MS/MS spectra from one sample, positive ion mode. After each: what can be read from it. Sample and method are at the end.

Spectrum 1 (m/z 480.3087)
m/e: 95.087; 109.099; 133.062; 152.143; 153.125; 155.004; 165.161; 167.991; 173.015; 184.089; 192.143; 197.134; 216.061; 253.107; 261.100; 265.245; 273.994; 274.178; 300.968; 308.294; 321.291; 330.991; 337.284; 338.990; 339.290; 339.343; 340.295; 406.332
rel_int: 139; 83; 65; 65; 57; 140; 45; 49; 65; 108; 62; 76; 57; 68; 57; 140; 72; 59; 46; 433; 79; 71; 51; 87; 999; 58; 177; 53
ion: -; -; -; C10H18N+; -; -; -; -; -; -; -; -; C5H15NO6P+; -; -; -; -; -; -; C20H38NO+; -; -; C18H42O3P+; -; C21H39O3+; -; -; -
Assignment: lysophosphatidylethanolamine; LPE 18:1; C23H46NO7P; [M+H]+. Eluted at 6.1 min.

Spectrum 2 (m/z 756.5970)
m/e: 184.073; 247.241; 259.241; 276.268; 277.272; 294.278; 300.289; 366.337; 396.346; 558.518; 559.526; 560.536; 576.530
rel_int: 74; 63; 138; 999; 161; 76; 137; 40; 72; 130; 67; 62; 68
ion: -; C18H31+; C19H31+; C19H34N+; -; C19H36NO+; C18H38NO2+; C23H44NO2+; C24H46NO3+; -; -; C37H70NO2+; C37H70NO3+
Assignment: Likely formula C43H81NO9 ([M+H]+, ion C43H82NO9+). Likely class: Sphingolipids. Eluted at 9.3 min.

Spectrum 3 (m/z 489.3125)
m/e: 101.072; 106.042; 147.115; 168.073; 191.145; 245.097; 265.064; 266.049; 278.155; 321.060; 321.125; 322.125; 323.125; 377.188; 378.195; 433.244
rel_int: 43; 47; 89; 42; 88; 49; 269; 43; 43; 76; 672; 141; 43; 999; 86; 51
ion: -; -; -; -; -; C18H13O+; -; -; -; -; C17H22O4P+; -; -; C21H30O4P+; -; -
Assignment: Likely formula C29H45O4P ([M+H]+, ion C29H46O4P+). Likely class: Organic phosphoric acids and derivatives. Eluted at 8.6 min.
Candidates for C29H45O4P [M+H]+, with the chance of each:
bis(2,4-ditert-butylphenyl) methyl phosphate, COP(=O)(Oc1ccc(C(C)(C)C)cc1C(C)(C)C)Oc1ccc(C(C)(C)C)cc1C(C)(C)C, p=0.30
Cc1cc(C(C)(C)C)c(OP(=O)(O)Oc2ccc(C(C)(C)C)cc2C(C)(C)C)c(C(C)(C)C)c1 (in silico), p=0.08
not listed, p=0.62

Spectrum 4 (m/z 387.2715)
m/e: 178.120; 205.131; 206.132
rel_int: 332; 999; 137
ion: C9H17NNaO+; C10H18N2NaO+; -
Assignment: The ion is C20H36N4NaO2+. Eluted at 3.5 min.

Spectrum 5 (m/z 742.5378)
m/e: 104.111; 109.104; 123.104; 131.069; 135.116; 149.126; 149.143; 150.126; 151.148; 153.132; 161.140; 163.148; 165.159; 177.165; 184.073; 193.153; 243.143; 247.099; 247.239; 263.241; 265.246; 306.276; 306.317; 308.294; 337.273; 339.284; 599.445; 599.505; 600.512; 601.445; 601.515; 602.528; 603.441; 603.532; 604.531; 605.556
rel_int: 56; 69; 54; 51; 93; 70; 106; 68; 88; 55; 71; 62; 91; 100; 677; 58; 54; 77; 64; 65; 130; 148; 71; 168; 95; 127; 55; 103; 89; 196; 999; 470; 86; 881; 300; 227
ion: -; -; -; C6H11O3+; C10H15+; -; -; -; C11H19+; -; -; C12H19+; -; C13H21+; C5H15NO4P+; -; -; -; -; -; -; -; C21H40N+; C20H38NO+; C21H37O3+; -; C34H64O6P+; C39H67O4+; C35H71NO4P+; -; C39H69O4+; C35H73NO4P+; C33H64O7P+; C39H71O4+; C38H70NO4+; -
Assignment: The ion is C41H77NO8P+. Likely class: Glycerophospholipids. Eluted at 8.6 min.

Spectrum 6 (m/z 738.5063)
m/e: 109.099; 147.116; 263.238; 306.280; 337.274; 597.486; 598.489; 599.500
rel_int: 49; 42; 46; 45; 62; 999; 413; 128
ion: -; C11H15+; C18H31O+; C20H36NO+; C21H37O3+; C39H65O4+; -; -
Assignment: phosphatidylethanolamine; PE 36:5; C41H72NO8P; [M+H]+. Eluted at 8.8 min.

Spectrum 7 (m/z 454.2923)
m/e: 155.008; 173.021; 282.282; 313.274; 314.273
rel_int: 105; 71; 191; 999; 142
ion: -; C3H10O6P+; -; C19H37O3+; -
Assignment: Lipid: LPE 16:0 (C21H44NO7P, [M+H]+). Eluted at 6.0 min.

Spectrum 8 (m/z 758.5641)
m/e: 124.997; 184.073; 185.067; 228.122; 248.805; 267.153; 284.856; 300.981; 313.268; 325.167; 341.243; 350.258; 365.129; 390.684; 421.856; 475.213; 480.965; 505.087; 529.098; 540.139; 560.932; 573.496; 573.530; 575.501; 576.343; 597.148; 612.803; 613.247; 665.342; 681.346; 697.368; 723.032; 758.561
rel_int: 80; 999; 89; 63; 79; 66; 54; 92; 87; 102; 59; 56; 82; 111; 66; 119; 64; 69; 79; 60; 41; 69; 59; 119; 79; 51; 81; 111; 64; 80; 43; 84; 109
ion: -; C5H15NO4P+; -; C11H18NO4+; -; -; -; -; -; -; C16H38O5P+; -; -; -; -; -; -; -; -; -; -; -; -; C37H67O4+; -; -; -; -; -; -; -; -; precursor
Assignment: phosphatidylcholine; PC 34:2; C42H80NO8P; [M+H]+. Eluted at 6.1 min.

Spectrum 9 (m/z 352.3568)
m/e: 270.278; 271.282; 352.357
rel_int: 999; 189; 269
ion: C17H36NO+ (C6H10 lost); -; precursor
Assignment: Likely formula C23H45NO ([M+H]+, ion C23H46NO+). Eluted at 8.5 min.
Candidates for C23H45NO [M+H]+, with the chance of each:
N-cyclohexylheptadecanamide, CCCCCCCCCCCCCCCCC(=O)NC1CCCCC1, p=0.25
CCCCCCCCCCCCCCCC(=O)N(C)C1CCCCC1 (in silico), p=0.04
not listed, p=0.71

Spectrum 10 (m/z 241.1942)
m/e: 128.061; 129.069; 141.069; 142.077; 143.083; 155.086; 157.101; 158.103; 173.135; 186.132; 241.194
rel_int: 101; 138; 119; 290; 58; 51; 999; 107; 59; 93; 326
ion: -; C10H9+; C11H9+; -; -; C12H11+ (C6H14 lost); C12H13+ (C6H12 lost); -; -; -; precursor
Assignment: The ion is C18H25+. Eluted at 6.7 min.

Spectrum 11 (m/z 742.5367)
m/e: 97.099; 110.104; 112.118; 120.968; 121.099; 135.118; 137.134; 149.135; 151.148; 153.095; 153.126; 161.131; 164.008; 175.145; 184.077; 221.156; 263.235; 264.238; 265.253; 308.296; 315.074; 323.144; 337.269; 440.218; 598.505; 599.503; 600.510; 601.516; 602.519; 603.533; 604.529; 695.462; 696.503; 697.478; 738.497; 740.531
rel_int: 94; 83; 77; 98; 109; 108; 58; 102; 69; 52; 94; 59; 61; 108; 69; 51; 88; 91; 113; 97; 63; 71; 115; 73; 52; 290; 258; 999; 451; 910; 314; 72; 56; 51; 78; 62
ion: -; -; -; C2H2O4P+; -; C10H15+; -; -; C11H19+; -; C10H17O+; C12H17+; -; -; C12H10NO+; -; C18H31O+; -; C18H33O+; C20H38NO+; -; -; -; -; -; C39H67O4+; C35H71NO4P+; C39H69O4+; -; C39H71O4+; C38H70NO4+; -; -; C39H70O8P+ (C2H7N lost); -; -
Assignment: The ion is C41H77NO8P+. Eluted at 8.0 min.

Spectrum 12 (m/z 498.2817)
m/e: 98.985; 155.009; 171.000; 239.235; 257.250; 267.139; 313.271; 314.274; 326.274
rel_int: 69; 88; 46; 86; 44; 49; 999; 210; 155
ion: H4O4P+; C3H8O5P+; -; C16H31O+; -; C18H19O2+; C19H37O3+; -; -
Assignment: The ion is C22H45NO9P+. Likely class: Glycerophospholipids. Eluted at 5.9 min.

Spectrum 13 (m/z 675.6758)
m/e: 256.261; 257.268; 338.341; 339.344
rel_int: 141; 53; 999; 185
ion: -; -; C22H44NO+; -
Assignment: The ion is C44H87N2O2+. Eluted at 8.3 min.

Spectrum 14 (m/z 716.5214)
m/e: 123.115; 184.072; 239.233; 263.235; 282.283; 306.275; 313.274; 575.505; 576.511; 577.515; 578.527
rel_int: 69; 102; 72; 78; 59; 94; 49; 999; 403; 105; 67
ion: -; C5H15NO4P+; -; C18H31O+; -; -; C19H37O3+; C37H67O4+; -; -; -
Assignment: The ion is C39H75NO8P+. Eluted at 7.7 min.

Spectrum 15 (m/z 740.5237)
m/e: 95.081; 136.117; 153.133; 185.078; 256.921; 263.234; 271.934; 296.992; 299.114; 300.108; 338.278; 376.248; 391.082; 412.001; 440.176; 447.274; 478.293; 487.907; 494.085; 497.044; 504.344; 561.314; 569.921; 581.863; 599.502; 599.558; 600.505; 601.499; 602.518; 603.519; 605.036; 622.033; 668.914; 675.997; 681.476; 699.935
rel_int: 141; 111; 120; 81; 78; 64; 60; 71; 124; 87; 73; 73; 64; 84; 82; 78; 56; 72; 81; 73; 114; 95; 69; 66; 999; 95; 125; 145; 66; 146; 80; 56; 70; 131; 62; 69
ion: -; -; -; -; -; -; -; -; -; -; -; C22H34NO4+; -; -; -; -; C23H45NO7P+; -; -; -; C26H51NO6P+; -; -; -; C39H67O4+; -; -; -; -; -; -; -; -; -; -; -
Assignment: PE 36:4, C41H74NO8P, [M+H]+; phosphatidylethanolamine by its class-specific fragments. Eluted at 6.8 min.

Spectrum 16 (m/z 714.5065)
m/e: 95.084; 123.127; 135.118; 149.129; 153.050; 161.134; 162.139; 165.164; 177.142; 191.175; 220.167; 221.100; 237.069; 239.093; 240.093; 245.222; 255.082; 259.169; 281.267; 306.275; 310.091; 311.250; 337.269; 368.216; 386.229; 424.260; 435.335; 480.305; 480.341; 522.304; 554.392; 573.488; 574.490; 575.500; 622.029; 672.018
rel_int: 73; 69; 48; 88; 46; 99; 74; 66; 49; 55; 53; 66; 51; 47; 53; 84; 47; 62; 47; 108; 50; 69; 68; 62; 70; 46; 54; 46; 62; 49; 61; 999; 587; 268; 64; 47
ion: -; -; C10H15+; -; -; -; -; C12H21+; -; -; -; -; -; C12H15O5+; -; -; C19H11O+; C17H23O2+; -; -; -; -; -; -; -; C23H39NO4P+; -; C23H47NO7P+; C24H51NO6P+; -; -; C37H65O4+; -; C37H67O4+; -; -
Assignment: [M+H]+ of PE 34:3, C39H72NO8P (rule-based lipid annotation). Only the total of carbons and double bonds is known. Eluted at 9.3 min.

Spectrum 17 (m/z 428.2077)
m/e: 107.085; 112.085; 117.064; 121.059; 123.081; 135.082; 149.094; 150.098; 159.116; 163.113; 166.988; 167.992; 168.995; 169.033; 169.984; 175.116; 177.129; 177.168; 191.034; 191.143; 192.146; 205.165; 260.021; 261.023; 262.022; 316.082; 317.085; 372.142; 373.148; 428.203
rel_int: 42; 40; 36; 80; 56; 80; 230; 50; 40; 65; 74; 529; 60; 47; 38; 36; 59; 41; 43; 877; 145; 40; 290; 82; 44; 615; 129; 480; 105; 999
ion: C8H11+; -; -; -; C8H11O+; -; -; -; C12H15+; C11H15O+; -; C7H6NS2+; -; -; -; C9H19OS+; C12H17O+; -; -; C13H19O+; -; -; C13H10NOS2+; -; -; C17H18NOS2+; -; C21H26NOS2+ (C4H8 lost); -; precursor
Assignment: Likely formula C25H33NOS2 ([M+H]+, ion C25H34NOS2+). Likely class: Benzothiazoles. Eluted at 8.6 min.

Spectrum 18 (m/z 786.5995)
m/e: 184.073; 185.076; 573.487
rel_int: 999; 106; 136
ion: C5H15NO4P+; -; C37H65O4+
Assignment: phosphatidylcholine; PC 36:2; C44H84NO8P; [M+H]+. Eluted at 9.4 min.

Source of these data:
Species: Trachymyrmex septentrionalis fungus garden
Acquired on: maXis
Method: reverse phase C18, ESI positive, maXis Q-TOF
Material: fungus garden
Latitude and longitude as deposited: 33.08 N, 81.77 W
Extract: dichloromethane-methanol 2:1
Study: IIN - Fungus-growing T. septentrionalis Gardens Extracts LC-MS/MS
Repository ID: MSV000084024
